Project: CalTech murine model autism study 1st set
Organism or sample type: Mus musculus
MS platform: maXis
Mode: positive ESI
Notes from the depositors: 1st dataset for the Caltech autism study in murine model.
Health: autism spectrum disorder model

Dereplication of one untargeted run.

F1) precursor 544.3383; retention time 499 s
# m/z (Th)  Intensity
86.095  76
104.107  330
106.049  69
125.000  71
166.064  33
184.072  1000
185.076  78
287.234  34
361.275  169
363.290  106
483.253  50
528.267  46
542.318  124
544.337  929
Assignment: Fragments: 184.072 C5H15NO4P+, 104.107 C5H14NO+, 86.095 C5H12N+. lysophosphatidylcholine; LPC 20:4; C28H50NO7P; [M+H]+.

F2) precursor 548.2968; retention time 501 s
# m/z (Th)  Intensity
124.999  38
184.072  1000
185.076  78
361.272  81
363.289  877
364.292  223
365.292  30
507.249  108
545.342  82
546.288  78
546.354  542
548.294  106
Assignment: Assigned ions: 363.289 C23H39O3+, 361.272 C23H37O3+, 184.072 C5H15NO4P+. Lipid LPS 20:3 (C26H46NO9P, [M+H]+); chains and positions are not fixed.

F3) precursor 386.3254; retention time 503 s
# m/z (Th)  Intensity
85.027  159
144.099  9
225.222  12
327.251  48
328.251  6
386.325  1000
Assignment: CAR 15:0, C22H43NO4, [M+H]+; acylcarnitine by its class-specific fragments.

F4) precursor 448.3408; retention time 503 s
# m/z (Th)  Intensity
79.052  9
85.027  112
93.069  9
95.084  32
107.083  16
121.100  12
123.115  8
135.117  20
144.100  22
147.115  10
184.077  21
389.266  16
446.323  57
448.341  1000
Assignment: Assigned ions: 95.084 C7H11+, 85.027 C4H5O2+. [M+H]+ of CAR 20:4, C27H45NO4 (rule-based lipid annotation).

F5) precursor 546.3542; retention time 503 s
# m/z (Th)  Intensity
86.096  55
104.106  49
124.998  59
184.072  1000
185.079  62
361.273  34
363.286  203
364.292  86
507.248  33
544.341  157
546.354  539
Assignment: Fragment formulas: 363.286 C23H39O3+, 185.079 C9H13O4+, 184.072 C5H15NO4P+, 124.998 C2H6O4P+, 104.106 C5H14NO+, 86.096 C5H12N+. [M+H]+ of LPC 20:3, C28H52NO7P (rule-based lipid annotation).

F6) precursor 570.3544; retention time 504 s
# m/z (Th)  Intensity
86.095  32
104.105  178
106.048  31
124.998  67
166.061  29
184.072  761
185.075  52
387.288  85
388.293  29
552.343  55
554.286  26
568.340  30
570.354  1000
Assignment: Assigned ions: 387.288 C25H39O3+, 184.072 C5H15NO4P+, 124.998 C2H6O4P+, 104.105 C5H14NO+. Lipid: LPC 22:5 (C30H52NO7P, [M+H]+).

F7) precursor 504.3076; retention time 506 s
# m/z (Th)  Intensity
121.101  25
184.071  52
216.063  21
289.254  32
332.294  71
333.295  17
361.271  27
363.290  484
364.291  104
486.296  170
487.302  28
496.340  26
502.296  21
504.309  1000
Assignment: Main product ions: 486.296 C25H45NO6P+, 363.290 C23H39O3+, 332.294 C22H38NO+, 184.071 C5H15NO4P+. Composition C25H47NO7P+; not identified further. Class: Glycerophospholipids.

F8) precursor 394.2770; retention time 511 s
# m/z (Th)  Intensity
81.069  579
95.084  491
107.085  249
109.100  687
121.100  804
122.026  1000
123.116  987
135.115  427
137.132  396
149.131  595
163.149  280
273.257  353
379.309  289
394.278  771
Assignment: Main product ions: 123.116 C9H15+, 122.026 C3H8NO2S+, 121.100 C9H13+. Likely formula C23H39NO2S ([M+H]+, ion C23H40NO2S+). Class: Prenol lipids.
Structure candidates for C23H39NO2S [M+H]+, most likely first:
  S-geranylgeranyl-cysteine, CC(C)=CCCC(C)=CCCC(C)=CCCC(C)=CCSCC(N)C(=O)O 46%
  CC(C)=CCCC(C)=CCCC(C)=CCCC(C)=CCNC(CS)C(=O)O 5%
  CC(C)=CCCC(C)=CCC(C=C(C)CCC=C(C)C)SCC(N)C(=O)O 5%
  CC(C)=CCCC(C)=CCCC(C)=CCCC(C)=CCOC(=O)C(N)CS 3%
  other 41%

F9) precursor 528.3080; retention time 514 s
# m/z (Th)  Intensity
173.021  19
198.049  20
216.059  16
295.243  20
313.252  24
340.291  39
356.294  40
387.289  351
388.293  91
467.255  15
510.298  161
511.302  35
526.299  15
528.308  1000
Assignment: Fragment formulas: 510.298 C27H45NO6P+, 387.289 C25H39O3+, 356.294 C24H38NO+. Lipid: LPE 22:5 (C27H46NO7P, [M+H]+).

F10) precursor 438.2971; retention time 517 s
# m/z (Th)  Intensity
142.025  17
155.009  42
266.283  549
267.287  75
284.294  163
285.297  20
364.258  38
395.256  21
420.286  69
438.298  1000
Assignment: The precursor loses H2O (water) to 420.286, C3H6O2 (methyl acetate or propionic acid) to 364.258. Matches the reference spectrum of LPE O-16:1: C21H44NO6P, ion [M+H]+.

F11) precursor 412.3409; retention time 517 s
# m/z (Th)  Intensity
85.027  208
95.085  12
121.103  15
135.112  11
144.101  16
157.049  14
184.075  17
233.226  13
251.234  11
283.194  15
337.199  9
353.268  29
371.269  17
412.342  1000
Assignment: Peaks explained: 353.268 C21H37O4+, 144.101 C7H14NO2+, 85.027 C4H5O2+. Lipid: CAR 17:1 (C24H45NO4, [M+H]+).

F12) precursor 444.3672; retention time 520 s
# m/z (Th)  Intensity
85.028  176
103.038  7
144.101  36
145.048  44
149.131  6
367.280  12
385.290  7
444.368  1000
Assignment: CAR 18:0;O, C25H49NO5, [M+H]+; acylcarnitine by its class-specific fragments.

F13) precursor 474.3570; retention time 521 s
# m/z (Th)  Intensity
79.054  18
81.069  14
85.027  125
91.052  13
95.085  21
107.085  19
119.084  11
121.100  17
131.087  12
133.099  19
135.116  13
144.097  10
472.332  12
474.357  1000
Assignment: Fragment formulas: 95.085 C7H11+, 85.027 C4H5O2+. Composition C29H48NO4+; not identified further.

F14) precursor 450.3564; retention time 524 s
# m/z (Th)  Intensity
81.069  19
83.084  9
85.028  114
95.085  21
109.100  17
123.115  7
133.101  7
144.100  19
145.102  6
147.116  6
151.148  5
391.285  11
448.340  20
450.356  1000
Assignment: Fragment formulas: 144.100 C7H14NO2+, 109.100 C8H13+, 95.085 C7H11+, 85.028 C4H5O2+, 83.084 C6H11+, 81.069 C6H9+. [M+H]+ of CAR 20:3, C27H47NO4 (rule-based lipid annotation). Double-bond position and branching are not determined.

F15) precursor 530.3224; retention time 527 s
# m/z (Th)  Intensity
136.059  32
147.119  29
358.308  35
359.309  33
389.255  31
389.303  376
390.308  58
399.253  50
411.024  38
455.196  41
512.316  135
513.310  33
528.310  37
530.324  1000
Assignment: Fragment formulas: 399.253 C25H35O4+, 389.303 C25H41O3+. Composition C27H49NO7P+; not identified further. Class: Glycerophospholipids.

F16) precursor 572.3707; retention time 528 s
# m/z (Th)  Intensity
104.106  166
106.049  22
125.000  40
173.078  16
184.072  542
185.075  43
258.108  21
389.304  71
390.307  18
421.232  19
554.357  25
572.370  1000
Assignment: Fragments: 184.072 C5H15NO4P+, 104.106 C5H14NO+. LPC 22:4, C30H54NO7P, [M+H]+; lysophosphatidylcholine by its class-specific fragments.

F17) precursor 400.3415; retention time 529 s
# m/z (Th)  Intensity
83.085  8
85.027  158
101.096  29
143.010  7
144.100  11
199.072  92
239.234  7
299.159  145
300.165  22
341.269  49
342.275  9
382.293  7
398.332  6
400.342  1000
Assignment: Peaks explained: 341.269 C20H37O4+, 85.027 C4H5O2+. Level 3: CAR 16:0 | C23H45NO4 | [M+H]+.

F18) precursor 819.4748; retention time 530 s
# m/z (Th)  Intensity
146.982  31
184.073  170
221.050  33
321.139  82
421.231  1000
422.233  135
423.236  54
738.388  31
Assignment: Composition C36H78NaO14P2+; not identified further.

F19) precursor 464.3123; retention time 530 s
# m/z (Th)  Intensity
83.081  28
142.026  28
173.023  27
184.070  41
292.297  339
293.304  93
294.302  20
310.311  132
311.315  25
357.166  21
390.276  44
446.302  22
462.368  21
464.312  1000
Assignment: Main product ions: 390.276 C20H41NO4P+, 292.297 C20H38N+, 142.026 C2H9NO4P+. Likely formula C23H46NO6P ([M+H]+, ion C23H47NO6P+). Class: Glycerophospholipids.
Structure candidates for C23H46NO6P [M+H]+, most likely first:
  CCCCCC=CCC=CCCCCCCCCNCCOP(=O)(O)OCC(O)CO (in silico) 14%
  other 86%

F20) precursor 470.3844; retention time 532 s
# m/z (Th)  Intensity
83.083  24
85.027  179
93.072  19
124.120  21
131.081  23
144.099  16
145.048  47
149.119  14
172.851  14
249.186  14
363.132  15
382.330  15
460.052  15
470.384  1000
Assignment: Assigned ions: 145.048 C6H9O4+, 144.099 C7H14NO2+, 85.027 C4H5O2+. Fragments are those of a acylcarnitine. Mass fits CAR 20:1;O, C27H51NO5, as [M+H]+.

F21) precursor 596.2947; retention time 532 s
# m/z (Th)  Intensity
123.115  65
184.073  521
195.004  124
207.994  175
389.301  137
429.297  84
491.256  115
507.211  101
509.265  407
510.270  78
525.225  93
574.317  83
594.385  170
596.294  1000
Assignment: Composition C28H48NNaO9P+; not identified further. Class: Glycerophospholipids. Another ion of the same compound would help confirm this.

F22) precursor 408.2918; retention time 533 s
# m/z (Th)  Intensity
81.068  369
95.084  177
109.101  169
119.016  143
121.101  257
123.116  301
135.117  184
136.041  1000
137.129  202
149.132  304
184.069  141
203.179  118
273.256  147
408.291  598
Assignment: Fragment formulas: 149.132 C11H17+, 136.041 C4H10NO2S+, 81.068 C6H9+. Likely formula C24H41NO2S ([M+H]+, ion C24H42NO2S+). Class: Prenol lipids.
Structure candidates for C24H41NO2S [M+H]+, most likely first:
  COC(=O)C(N)CSCC=C(C)CCC=C(C)CCC=C(C)CCC=C(C)C 33%
  COC(=O)C(CS)NCC=C(C)CCC=C(C)CCC=C(C)CCC=C(C)C 5%
  COC(=O)C(N)CSC(C=C(C)CCC=C(C)C)CC=C(C)CCC=C(C)C 3%
  other 59%

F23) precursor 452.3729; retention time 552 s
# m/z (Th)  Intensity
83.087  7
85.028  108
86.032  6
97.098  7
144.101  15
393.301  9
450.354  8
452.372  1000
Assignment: Peaks explained: 144.101 C7H14NO2+, 85.028 C4H5O2+. acylcarnitine; CAR 20:2; C27H49NO4; [M+H]+.

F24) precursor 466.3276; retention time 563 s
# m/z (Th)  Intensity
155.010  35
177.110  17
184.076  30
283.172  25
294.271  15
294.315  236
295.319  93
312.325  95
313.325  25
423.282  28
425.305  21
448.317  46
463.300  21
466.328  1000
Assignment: Fragment formulas: 448.317 C23H47NO5P+, 423.282 C21H44O6P+, 312.325 C20H42NO+, 294.315 C20H40N+. Likely formula C23H48NO6P ([M+H]+, ion C23H49NO6P+). Class: Glycerophospholipids.
Structure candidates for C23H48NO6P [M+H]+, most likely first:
  CCCCCCCCC=CCCCCCCCCNCCOP(=O)(O)OCC(O)CO (in silico) 9%
  other 91%

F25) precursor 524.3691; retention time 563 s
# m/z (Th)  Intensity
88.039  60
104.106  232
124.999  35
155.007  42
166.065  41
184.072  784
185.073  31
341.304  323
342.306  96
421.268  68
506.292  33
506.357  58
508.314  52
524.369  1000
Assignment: Main product ions: 341.304 C21H41O3+, 184.072 C5H15NO4P+, 104.106 C5H14NO+. [M+H]+ of LPC 18:0, C26H54NO7P (rule-based lipid annotation).

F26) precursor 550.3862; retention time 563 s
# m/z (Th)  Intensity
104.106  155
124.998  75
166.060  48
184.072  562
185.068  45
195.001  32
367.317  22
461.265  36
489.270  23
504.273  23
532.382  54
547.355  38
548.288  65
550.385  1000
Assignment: Assigned ions: 184.072 C5H15NO4P+, 166.060 C5H13NO3P+, 124.998 C2H6O4P+, 104.106 C5H14NO+. Level 3: LPC 20:1 | C28H56NO7P | [M+H]+. Double-bond position and branching are not determined.

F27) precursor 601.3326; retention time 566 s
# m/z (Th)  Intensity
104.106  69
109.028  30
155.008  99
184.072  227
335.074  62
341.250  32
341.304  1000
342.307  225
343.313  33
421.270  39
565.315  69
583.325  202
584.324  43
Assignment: Fragment formulas: 583.325 C27H52O11P+, 341.304 C21H41O3+, 155.008 C3H8O5P+. Lipid LPI 18:0 (C27H53O12P, [M+H]+); chains and positions are not fixed.

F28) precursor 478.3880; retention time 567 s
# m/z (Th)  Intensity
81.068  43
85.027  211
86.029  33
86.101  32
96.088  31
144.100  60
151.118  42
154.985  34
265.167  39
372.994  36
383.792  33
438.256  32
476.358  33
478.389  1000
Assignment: Fragment formulas: 144.100 C7H14NO2+, 85.027 C4H5O2+, 81.068 C6H9+. Level 3: CAR 22:3 | C29H51NO4 | [M+H]+.

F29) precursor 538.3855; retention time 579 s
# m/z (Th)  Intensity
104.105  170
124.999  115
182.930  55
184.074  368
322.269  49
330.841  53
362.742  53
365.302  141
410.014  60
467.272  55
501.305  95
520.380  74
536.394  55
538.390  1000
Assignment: Fragments: 124.999 C2H6O4P+, 104.105 C5H14NO+. [M+H]+ of LPC 19:0, C27H56NO7P (rule-based lipid annotation).

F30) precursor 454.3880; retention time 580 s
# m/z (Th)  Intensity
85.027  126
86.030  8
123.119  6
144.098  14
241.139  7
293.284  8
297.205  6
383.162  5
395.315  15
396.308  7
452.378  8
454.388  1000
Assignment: Fragments: 395.315 C24H43O4+, 85.027 C4H5O2+. Composition C27H52NO4+; not identified further. Class: Fatty Acyls.
